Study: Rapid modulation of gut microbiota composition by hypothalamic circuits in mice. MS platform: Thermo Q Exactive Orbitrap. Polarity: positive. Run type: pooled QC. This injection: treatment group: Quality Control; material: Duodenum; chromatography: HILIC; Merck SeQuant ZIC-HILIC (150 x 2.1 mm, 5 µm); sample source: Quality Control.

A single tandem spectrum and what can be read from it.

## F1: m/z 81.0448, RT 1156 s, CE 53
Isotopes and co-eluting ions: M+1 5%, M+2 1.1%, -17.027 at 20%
strong (>30%): 53.998 54.034 [C3H4N+] 81.045 [precursor]
weak (<5%): 51.067
-> Ion formula C4H5N2+; adduct and structure open. May be an in-source fragment.
